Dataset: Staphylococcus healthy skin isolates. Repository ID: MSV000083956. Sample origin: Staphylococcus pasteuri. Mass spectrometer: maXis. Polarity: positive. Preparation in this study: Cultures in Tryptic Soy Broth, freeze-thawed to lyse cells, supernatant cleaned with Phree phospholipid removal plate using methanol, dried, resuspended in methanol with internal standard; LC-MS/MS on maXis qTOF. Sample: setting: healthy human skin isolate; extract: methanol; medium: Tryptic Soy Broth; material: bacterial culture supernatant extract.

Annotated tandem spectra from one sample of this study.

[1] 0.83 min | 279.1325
# Large [over 10%]
116.0708 [C5H10NO2+ (loss of C9H9NO2)], 136.0743 [C8H10NO+ (loss of C6H9NO3)], 279.1323 [precursor]
# Small [up to 10%]
91.0526 [C7H7+ (loss of C7H12N2O4)], 114.0561 [C5H8NO2+ (loss of C9H11NO2)], 117.0699 [C9H9+ (loss of C5H10N2O4)], 119.0486 [C8H7O+ (loss of C6H12N2O3)], 137.0789, 147.0477, 166.0837, 175.0870, 200.0714, 221.0888, 234.1115 [C13H16NO3+ (loss of CH3NO)], 235.1088, 246.0746, 262.1107, 263.0945
Best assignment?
C14H18N2O4, [M+H]+: tyrosyl-proline or an isomer (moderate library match). c1(CC(N)C(=O)N2CCCC2C(=O)O)ccc(O)cc1

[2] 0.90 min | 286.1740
# Large [over 10%]
116.0699 [C5H10NO2+ (loss of C8H14N2O2)], 143.1174 [C7H15N2O+ (loss of C6H9NO3)], 171.1110 [C8H15N2O2+ (loss of C5H9NO2)], 286.1741 [precursor]
# Small [up to 10%]
90.0573, 117.0733, 129.0997, 172.1131, 174.0752, 185.1633, 215.1409, 257.1380
What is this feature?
Ion C13H24N3O4+, likely [M+H]+ of C13H23N3O4; structure open. Confidence 0.97.
Ranked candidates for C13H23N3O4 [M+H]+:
  Gly-Leu-Pro, CC(C)CC(NC(=O)CN)C(=O)N1CCCC1C(=O)O (0.14)
  Ala-Val-Pro, CC(N)C(=O)NC(C(=O)N1CCCC1C(=O)O)C(C)C (0.09)
  Gly-Ile-Pro, CCC(C)C(NC(=O)CN)C(=O)N1CCCC1C(=O)O (0.06)
  CC(C)CC(N)C(=O)NCC(=O)N1CCCC1C(=O)O (0.06)
  Val-Ala-Pro, CC(NC(=O)C(N)C(C)C)C(=O)N1CCCC1C(=O)O (0.03)
  not listed (0.62)

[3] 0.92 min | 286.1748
# Large [over 10%]
116.0703 [C5H10NO2+ (loss of C8H14N2O2)], 171.1113 [C8H15N2O2+ (loss of C5H9NO2)], 286.1726 [precursor]
# Small [up to 10%]
110.0682, 117.0726, 143.0849, 143.1184 [C7H15N2O+ (loss of C6H9NO3)], 155.0806, 166.0577, 172.1105, 174.0775, 185.1620, 212.1190, 213.1234, 213.1564, 215.1233, 229.1571, 257.1379
Which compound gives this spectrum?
Ion C13H24N3O4+, likely [M+H]+ of C13H23N3O4; structure open. Class: Carboxylic acids and derivatives. Confidence 0.99.
Ranked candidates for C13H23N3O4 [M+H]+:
  Gly-Leu-Pro, CC(C)CC(NC(=O)CN)C(=O)N1CCCC1C(=O)O (0.16)
  Gly-Ile-Pro, CCC(C)C(NC(=O)CN)C(=O)N1CCCC1C(=O)O (0.07)
  not listed (0.77)

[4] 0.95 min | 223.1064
# Large [over 10%]
120.0800 [C8H10N+ (loss of C3H5NO3)], 166.0848 [C9H12NO2+ (loss of C2H3NO)], 167.0876, 176.1034, 177.1015 [C10H13N2O+ (loss of CH2O2)], 223.1061 [precursor]
# Small [up to 10%]
84.0397, 115.0813, 120.0554, 121.0831, 130.0494, 158.0925, 166.0562, 173.1278, 178.1033, 178.1340, 205.0638, 205.0957 [C11H13N2O2+ (loss of H2O)]
What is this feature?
[M+H]+ of C11H14N2O3. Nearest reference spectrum Glycyl-L-phenylalanine, NCC(=O)NC(Cc1ccccc1)C(=O)O; the fit is partial, so an isomer is as likely.

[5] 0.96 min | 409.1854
# Large [over 10%]
188.0694 [C11H10NO2+], 205.0953 [C11H13N2O2+], 206.1013
# Small [up to 10%]
146.0551, 159.0929 [C10H11N2+], 189.0698, 190.0722, 205.0289, 207.0997, 213.1196, 222.1130, 227.1035, 244.1297, 245.1109, 277.1107, 277.1619, 378.7209, 407.2039
What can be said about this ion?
Composition C22H25N4O4+; not identified further. Class: Indoles and derivatives. Confidence 0.99.

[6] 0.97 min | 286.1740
# Large [over 10%]
116.0698 [C5H10NO2+ (loss of C8H14N2O2)], 171.1093, 286.1739 [precursor]
# Small [up to 10%]
110.0712 [C5H8N3+ (loss of C8H16O4)], 111.0705, 112.1112, 115.0865, 117.0732, 127.0840, 143.1187 [C7H15N2O+ (loss of C6H9NO3)], 155.0819, 166.0588, 172.1139, 174.0751 [C7H12NO4+ (loss of C6H12N2)], 212.1190, 229.1547 [C11H21N2O3+ (loss of C2H3NO)], 257.1378, 268.1102
What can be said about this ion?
Ion C13H24N3O4+, likely [M+H]+ of C13H23N3O4; structure open. Confidence 0.99.
Ranked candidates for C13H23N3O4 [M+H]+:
  Gly-Leu-Pro, CC(C)CC(NC(=O)CN)C(=O)N1CCCC1C(=O)O (0.16)
  Gly-Ile-Pro, CCC(C)C(NC(=O)CN)C(=O)N1CCCC1C(=O)O (0.07)
  not listed (0.77)

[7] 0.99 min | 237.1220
# Large [over 10%]
120.0813 [C8H10N+ (loss of C4H7NO3)], 166.0847 [C9H12NO2+ (loss of C3H5NO)], 191.1156 [C11H15N2O+ (loss of CH2O2)], 237.1208 [precursor]
# Small [up to 10%]
121.0850, 149.0652, 157.1036, 165.1121, 167.0867, 173.1363, 182.0885, 191.0884, 192.1038, 219.1128 [C12H15N2O2+ (loss of H2O)]
What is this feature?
Ion C12H17N2O3+, likely [M+H]+ of C12H16N2O3; structure open. Class: Carboxylic acids and derivatives. Confidence 0.96.
Ranked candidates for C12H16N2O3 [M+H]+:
  Ala-phe, CC(N)C(=O)NC(Cc1ccccc1)C(=O)O (0.30)
  not listed (0.70)

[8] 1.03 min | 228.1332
# Large [over 10%]
86.0970 [C5H12N+ (loss of C5H6N2O3)], 116.0698 [C5H10NO2+ (loss of C5H8N2O)], 169.0980 [C8H13N2O2+ (loss of C2H5NO)], 211.1061 [C10H15N2O3+ (loss of NH3)], 228.1316 [precursor]
# Small [up to 10%]
110.0702, 116.0319, 117.0739, 129.0804, 141.1006 [C7H13N2O+ (loss of C3H5NO2)], 142.1092, 173.1290, 181.0953, 183.1070, 184.1165, 186.1214, 210.9665, 212.1112
What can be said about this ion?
Composition C10H18N3O3+; not identified further. Class: Carboxylic acids and derivatives. Confidence 0.99.

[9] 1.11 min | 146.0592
# Large [over 10%]
118.0648 [C8H8N+ (loss of CO)], 146.0585 [precursor]
# Small [up to 10%]
117.0590, 119.0683, 127.9388
What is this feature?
Composition C9H8NO+; not identified further. Confidence 1.00.

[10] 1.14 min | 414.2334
# Large [over 10%]
188.0690, 205.0965 [C11H13N2O2+], 244.1274, 245.1321, 414.2343 [precursor]
# Small [up to 10%]
116.0715, 143.1140, 147.0743, 185.1656, 187.0698, 189.0703, 203.1025 [C8H15N2O4+], 214.1244, 226.1171, 227.0999, 230.0938, 243.1313, 246.1437
Identity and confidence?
Ion C18H32N5O6+, likely [M+H]+ of C18H31N5O6; structure open. Confidence 0.96.
Ranked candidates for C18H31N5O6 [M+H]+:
  CC(N)C(=O)NC(C(=O)N1CCCC1C(=O)NC(CCC(N)=O)C(=O)O)C(C)C (in silico) (0.06)
  CCC(C)C(NC(=O)CN)C(=O)N1CCCC1C(=O)NC(CCC(N)=O)C(=O)O (in silico) (0.06)
  CC(C)CC(NC(=O)CN)C(=O)N1CCCC1C(=O)NC(CCC(N)=O)C(=O)O (in silico) (0.04)
  not listed (0.84)

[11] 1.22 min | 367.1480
# Large [over 10%]
188.0712 [C11H10NO2+ (loss of C6H13NO5)], 205.0963 [C11H13N2O2+ (loss of C6H10O5)], 219.1125 [C12H15N2O2+ (loss of C5H8O5)], 229.0955 [C13H13N2O2+ (loss of C4H10O5)], 251.1519, 276.1219 [C15H18NO4+ (loss of C2H5NO3)], 332.1143 [C17H18NO6+ (loss of H2O + NH3)], 349.0887, 349.1359 [C17H21N2O6+ (loss of H2O)], 350.1405, 367.1495 [precursor]
# Small [up to 10%]
110.0705, 218.0584 [C15H8NO+ (loss of C2H15NO6)], 223.1583, 234.1176, 258.1119 [C15H16NO3+ (loss of C2H7NO4)], 303.1386, 314.0927
Annotation?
Ion C17H23N2O7+, likely [M+H]+ of C17H22N2O7; structure open. Confidence 0.93.

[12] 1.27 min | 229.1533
# Large [over 10%]
116.0697 [C5H10NO2+ (loss of C6H11NO)], 211.1064, 229.1536 [precursor]
# Small [up to 10%]
86.0970 [C5H12N+ (loss of C6H9NO3)], 87.0974, 113.0359, 117.0714, 118.0744, 141.1027 [C7H13N2O+ (loss of C4H8O2)], 169.0960, 181.0948, 183.1117 [C9H15N2O2+ (loss of C2H6O)], 184.1164, 185.1670, 211.0520, 212.1094
What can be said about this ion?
Ion C11H21N2O3+, likely [M+H]+ of C11H20N2O3; structure open. Confidence 0.95.
Ranked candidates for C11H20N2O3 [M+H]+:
  Leucylproline, CC(C)CC(N)C(=O)N1CCCC1C(=O)O (0.30)
  H-Ile-Pro-OH, CCC(C)C(N)C(=O)N1CCCC1C(=O)O (0.15)
  not listed (0.55)

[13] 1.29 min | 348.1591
# Large [over 10%]
86.0981 [C5H12N+], 116.0699 [C5H10NO2+], 147.0797 [C10H11O+], 157.0949, 173.1288 [C8H17N2O2+ (loss of C6H9NO3S)], 201.1250 [C9H17N2O3+ (loss of C5H9NO2S)], 205.0990, 233.0966 [C9H17N2O3S+ (loss of C5H9NO2)], 234.0972, 244.1290 [C10H18N3O4+ (loss of C4H8OS)], 348.1592 [precursor]
# Small [up to 10%]
221.0900 [C11H13N2O3+ (loss of C3H13NO2S)], 229.1162 [C10H17N2O4+ (loss of C4H9NOS)], 235.1049 [C12H15N2O3+ (loss of C2H11NO2S)], 330.1651, 331.1675, 340.1300, 346.1924
Which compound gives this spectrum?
Ion C14H26N3O5S+, likely [M+H]+ of C14H25N3O5S; structure open. Confidence 0.94.
Ranked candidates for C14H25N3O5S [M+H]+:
  Thr-Met-Pro, CSCCC(NC(=O)C(N)C(C)O)C(=O)N1CCCC1C(=O)O (0.43)
  not listed (0.57)

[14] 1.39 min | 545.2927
# Large [over 10%]
203.1016, 215.1363, 216.1392, 230.1117, 244.1265, 245.0721, 316.1892, 331.1592, 332.1415, 527.2824 [C23H39N6O8+ (loss of H2O)], 528.2275, 528.2816, 545.2963 [precursor]
# Small [up to 10%]
187.1053, 199.1053, 204.1073, 231.1126, 344.1413
Identity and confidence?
Ion C23H41N6O9+, likely [M+H]+ of C23H40N6O9; structure open. Confidence 0.97.
Ranked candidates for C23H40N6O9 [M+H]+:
  CC(C)C(NC(=O)C1CCCN1C(=O)C(NC(=O)C(CCC(N)=O)NC(=O)C(N)C(C)O)C(C)O)C(=O)O (in silico) (0.11)
  CCC(C)C(N)C(=O)NC(C(=O)NC(C(=O)NC(CC(N)=O)C(=O)N1CCCC1C(=O)O)C(C)O)C(C)O (0.09)
  not listed (0.80)

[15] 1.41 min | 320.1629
# Large [over 10%]
104.0535 [C4H10NS+], 172.1148 [C9H18NS+ (loss of C4H8N2O4)], 187.0750, 217.0992 [C9H17N2O2S+ (loss of C4H9NO2)], 217.1357, 218.1383, 245.1317 [C11H21N2O2S+ (loss of C2H5NO2)], 246.1355, 247.1360, 320.1648
# Small [up to 10%]
86.0937, 169.0666, 189.1332, 229.1292, 253.0943, 301.1733, 302.1410, 318.1628
What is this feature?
Ion C13H26N3O4S+, likely [M+H]+ of C13H25N3O4S; structure open. Class: Carboxylic acids and derivatives. Confidence 0.94.
Ranked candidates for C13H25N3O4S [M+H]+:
  Met-Leu-Gly, CSCCC(N)C(=O)NC(CC(C)C)C(=O)NCC(=O)O (0.12)
  Met-Ile-Gly, CCC(C)C(NC(=O)C(N)CCSC)C(=O)NCC(=O)O (0.11)
  not listed (0.77)

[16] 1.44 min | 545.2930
# Large [over 10%]
203.1013, 204.1084 [C6H14N5O3+], 215.1387 [C10H19N2O3+], 230.1134 [C9H16N3O4+], 244.1304, 245.0749, 316.1851, 331.1590, 332.1534, 527.2833 [C23H39N6O8+ (loss of H2O)], 528.2853, 543.2816, 545.2919 [precursor]
# Small [up to 10%]
119.0789, 213.0829 [C4H13N4O6+], 231.1137, 298.1801 [C19H24NO2+], 314.1317
Identity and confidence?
Ion C23H41N6O9+, likely [M+H]+ of C23H40N6O9; structure open. Confidence 0.96.
Ranked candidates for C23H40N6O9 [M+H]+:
  CC(C)C(NC(=O)C1CCCN1C(=O)C(NC(=O)C(CCC(N)=O)NC(=O)C(N)C(C)O)C(C)O)C(=O)O (in silico) (0.11)
  CCC(C)C(N)C(=O)NC(C(=O)NC(C(=O)NC(CC(N)=O)C(=O)N1CCCC1C(=O)O)C(C)O)C(C)O (0.09)
  not listed (0.80)

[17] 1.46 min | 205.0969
# Large [over 10%]
188.0705 [C11H10NO2+ (loss of NH3)], 189.0717, 205.0959 [precursor]
# Small [up to 10%]
120.0696, 127.0517, 132.0803 [C9H10N+ (loss of C2H3NO2)], 144.0803 [C10H10N+ (loss of CH3NO2)], 146.0556, 147.0699, 155.0740, 156.0830, 159.0675, 159.0921 [C10H11N2+ (loss of CH2O2)], 160.0966, 170.0579 [C11H8NO+ (loss of H2O + NH3)], 176.0823, 186.1094, 188.0086
Annotation?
[M+H]+, C11H12N2O2, NC(Cc1c[nH]c2ccccc12)C(=O)O, Tryptophan [level 2] Alternative with the same formula: O=C(O)CNCc1c[nH]c2ccccc12.

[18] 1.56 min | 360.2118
# Large [over 10%]
116.0700 [C5H10NO2+], 129.1045, 199.1774, 227.1740 [C12H23N2O2+ (loss of C4H7NO4)], 228.1780, 244.1284 [C10H18N3O4+ (loss of C6H12O2)], 247.1270 [C10H19N2O5+ (loss of C6H11NO)], 358.1976, 360.2118 [precursor]
# Small [up to 10%]
86.0969 [C5H12N+], 110.0701 [C5H8N3+], 133.0515, 156.0818 [C11H10N+], 199.1478 [C15H19+ (loss of CH11N3O6)], 227.0905 [C11H15O5+ (loss of C5H15N3O)], 231.0927, 243.1391, 342.2000 [C16H28N3O5+ (loss of H2O)]
Annotation?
Ion C16H30N3O6+, likely [M+H]+ of C16H29N3O6; structure open. Confidence 0.94.
Ranked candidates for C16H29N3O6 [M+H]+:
  Leu-Leu-Asp, CC(C)CC(N)C(=O)NC(CC(C)C)C(=O)NC(CC(=O)O)C(=O)O (0.11)
  Ile-Ile-Asp, CCC(C)C(N)C(=O)NC(C(=O)NC(CC(=O)O)C(=O)O)C(C)CC (0.10)
  Leu-Ile-Asp, CCC(C)C(NC(=O)C(N)CC(C)C)C(=O)NC(CC(=O)O)C(=O)O (0.10)
  Ile-Leu-Asp, CCC(C)C(N)C(=O)NC(CC(C)C)C(=O)NC(CC(=O)O)C(=O)O (0.10)
  not listed (0.59)

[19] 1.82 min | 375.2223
# Large [over 10%]
86.0973 [C5H12N+], 116.0715 [C5H10NO2+], 136.0721 [C3H10N3O3+], 147.0786, 199.1776, 200.1836, 205.1192 [C8H17N2O4+ (loss of C8H14N2O2)], 227.1734 [C12H23N2O2+ (loss of C4H8N2O4)], 229.1545 [C11H21N2O3+ (loss of C5H10N2O3)], 233.1265, 235.1436 [C13H19N2O2+ (loss of C3H12N2O4)], 261.1223 [C14H17N2O3+ (loss of C2H14N2O3)], 262.1284, 263.1384 [C14H19N2O3+ (loss of C2H12N2O3)], 270.1806 [C13H24N3O3+ (loss of C3H7NO3)], 358.1813, 373.2134, 375.2200 [precursor]
Which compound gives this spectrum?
Ion C16H31N4O6+, likely [M+H]+ of C16H30N4O6; structure open. Confidence 0.91.

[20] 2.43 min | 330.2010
# Large [over 10%]
86.0957 [C5H12N+], 116.0684, 118.0861 [C5H12NO2+], 128.1072 [C7H14NO+], 173.1274 [C8H17N2O2+ (loss of C7H11NO3)], 175.0898, 185.1632 [C10H21N2O+ (loss of C5H7NO4)], 195.1119 [C10H15N2O2+ (loss of C5H13NO3)], 199.1398, 201.1206, 203.0866, 213.1210 [C10H17N2O3+ (loss of C5H11NO2)], 213.1583 [C11H21N2O2+ (loss of C4H7NO3)], 217.1165 [C9H17N2O4+ (loss of C6H11NO)], 229.1520 [C11H21N2O3+ (loss of C4H7NO2)], 244.1617, 328.2230, 330.1985 [precursor]
Identity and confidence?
Ion C15H28N3O5+, likely [M+H]+ of C15H27N3O5; structure open. Confidence 0.97.

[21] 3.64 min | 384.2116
# Large [over 10%]
154.0836 [C3H12N3O4+], 215.1374 [C10H19N2O3+ (loss of C8H11NO3)], 267.1315 [C13H19N2O4+ (loss of C5H11NO2)], 338.2083 [C17H28N3O4+ (loss of CH2O2)], 366.1993 [C18H28N3O5+ (loss of H2O)], 384.2102 [precursor]
# Small [up to 10%]
116.0705, 213.1608, 216.1404, 229.1003, 229.1496, 230.1596, 239.1350, 266.9882, 268.1315, 342.1688, 366.1654, 367.2031
What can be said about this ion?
Ion C18H30N3O6+, likely [M+H]+ of C18H29N3O6; structure open. Confidence 0.92.

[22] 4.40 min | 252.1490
# Large [over 10%]
123.0909 [C7H11N2+ (loss of C9H7N)], 130.0646 [C9H8N+ (loss of C7H10N2)], 252.1477 [precursor]
What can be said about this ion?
Ion C16H18N3+, likely [M+H]+ of C16H17N3; structure open. Class: Indoles and derivatives. Confidence 0.92.

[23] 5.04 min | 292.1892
# Large [over 10%]
120.0793 [C8H10N+ (loss of C9H16O3)], 121.0849, 166.0844 [C9H12NO2+ (loss of C8H14O)], 292.1920 [precursor]
# Small [up to 10%]
80.9470, 104.0687, 127.1111 [C8H15O+ (loss of C9H11NO2)], 149.0554, 165.1493, 166.0360, 167.0911, 168.0726, 246.1879, 274.1720, 275.1741
What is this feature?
Tentative: Phe-C8:0 (C17H25NO3, [M+H]+), CCCCCCCC(=O)NC(Cc1ccccc1)C(=O)O, or a close isomer.

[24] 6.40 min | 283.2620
# Large [over 10%]
95.0791, 97.1005 [C7H13+ (loss of C11H22O2)], 112.1244, 115.0738 [C6H11O2+ (loss of C12H24)], 129.0884, 135.1159 [C10H15+ (loss of C8H20O2)], 149.1342, 157.0773, 163.1466, 167.1413 [C11H19O+ (loss of C7H16O)], 171.1362 [C10H19O2+ (loss of C8H16)], 175.1302, 199.1596, 209.1853, 223.2054 [C15H27O+ (loss of C3H8O)], 247.2389 [C18H31+ (loss of 2 H2O)], 265.2530 [C18H33O+ (loss of H2O)], 283.2634 [precursor]
Which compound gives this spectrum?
Composition C18H35O2+; not identified further. Confidence 0.99.

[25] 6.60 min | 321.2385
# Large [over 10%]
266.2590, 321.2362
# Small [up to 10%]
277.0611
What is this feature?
Composition C18H34NaO3+; not identified further. This ion alone may not settle the call. Confidence 0.92.

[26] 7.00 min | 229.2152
# Large [over 10%]
89.0609, 229.2158 [precursor]
# Small [up to 10%]
83.0870 [C6H11+ (loss of C8H18O2)], 85.1027 [C6H13+ (loss of C8H16O2)], 89.0447, 93.0519, 97.0505, 97.1036, 101.0612 [C5H9O2+ (loss of C9H20)], 103.0789, 109.0943, 115.0742 [C6H11O2+ (loss of C8H18)], 117.0926 [C6H13O2+ (loss of C8H16)], 118.0975, 135.1182, 160.1428, 169.1039, 211.0990
Which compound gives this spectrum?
Ion C14H29O2+, likely [M+H]+ of C14H28O2; structure open. Confidence 0.92.
Ranked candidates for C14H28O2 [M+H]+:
  Ethyl dodecanoate, CCCCCCCCCCCC(=O)OCC (0.33)
  Myristic acid, CCCCCCCCCCCCCC(=O)O (0.18)
  Dodecyl acetate, CCCCCCCCCCCCOC(C)=O (0.06)
  Decyl butyrate, CCCCCCCCCCOC(=O)CCC (0.04)
  10,11-dimethyldodecanoic acid, CC(C)C(C)CCCCCCCCC(=O)O (0.03)
  not listed (0.36)

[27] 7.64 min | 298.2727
# Large [over 10%]
239.2346 [C16H31O+ (loss of C2H5NO)], 257.2451 [C16H33O2+ (loss of C2H3N)], 258.2534, 275.2573
# Small [up to 10%]
85.1036, 103.0757 [C5H11O2+ (loss of C13H25N)], 117.0915, 123.1202, 139.1481, 169.1967, 177.1660, 187.1678 [C11H23O2+ (loss of C7H13N)], 199.1709, 221.2214, 237.2231, 240.2404, 259.2567, 276.2517
Best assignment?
Composition C18H36NO2+; not identified further. Confidence 0.95.

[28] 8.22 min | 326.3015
# Large [over 10%]
97.1030, 267.2689 [C18H35O+ (loss of C2H5NO)], 268.2716, 285.2773 [C18H37O2+ (loss of C2H3N)], 286.2790, 303.2893
# Small [up to 10%]
95.0766, 96.0929, 101.0483, 113.1340 [C8H17+], 116.0766, 135.1172 [C10H15+ (loss of C10H25NO2)], 137.1245, 173.1418, 249.2570 [C18H33+ (loss of C2H7NO2)], 268.0326, 284.7975, 285.2091
What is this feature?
Composition C20H40NO2+; not identified further. Confidence 0.95.

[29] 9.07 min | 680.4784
# Large [over 10%]
327.0779, 383.1398 [C22H24O4P+], 384.1507, 439.1991 [C26H32O4P+], 440.2097, 495.2640 [C30H40O4P+ (loss of C12H27N)], 496.2759, 551.3301 [C34H48O4P+ (loss of C8H19N)], 552.3276 [C33H47NO4P+ (loss of C9H20)], 607.3909 [C38H56O4P+ (loss of C4H11N)], 608.4042, 663.4576 [C42H64O4P+ (loss of NH3)], 664.4546 [C41H63NO4P+ (loss of CH4)], 665.4510
# Small [up to 10%]
251.0585, 307.1066 [C16H20O4P+], 553.3058, 663.3649
What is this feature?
Composition C42H67NO4P+; not identified further. Confidence 0.94.

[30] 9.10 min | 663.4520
# Large [over 10%]
327.0767, 383.1384 [C22H24O4P+], 439.2027 [C26H32O4P+], 440.2094, 495.2629 [C30H40O4P+ (loss of C12H24)], 496.2668, 551.3275 [C34H48O4P+ (loss of C8H16)], 552.3320, 607.3893 [C38H56O4P+ (loss of C4H8)], 608.3899, 663.4510 [precursor]
# Small [up to 10%]
251.0486, 307.1082, 328.0820, 384.1447, 497.2718, 553.3326, 609.3967
Best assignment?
Level 2: Tris(2,4-di-tert-butylphenyl)phosphate | C42H63O4P | [M+H]+ | c1c(C(C)(C)C)ccc(OP(=O)(Oc2ccc(C(C)(C)C)cc2C(C)(C)C)Oc2ccc(C(C)(C)C)cc2C(C)(C)C)c1C(C)(C)C May be an in-source fragment of 29.
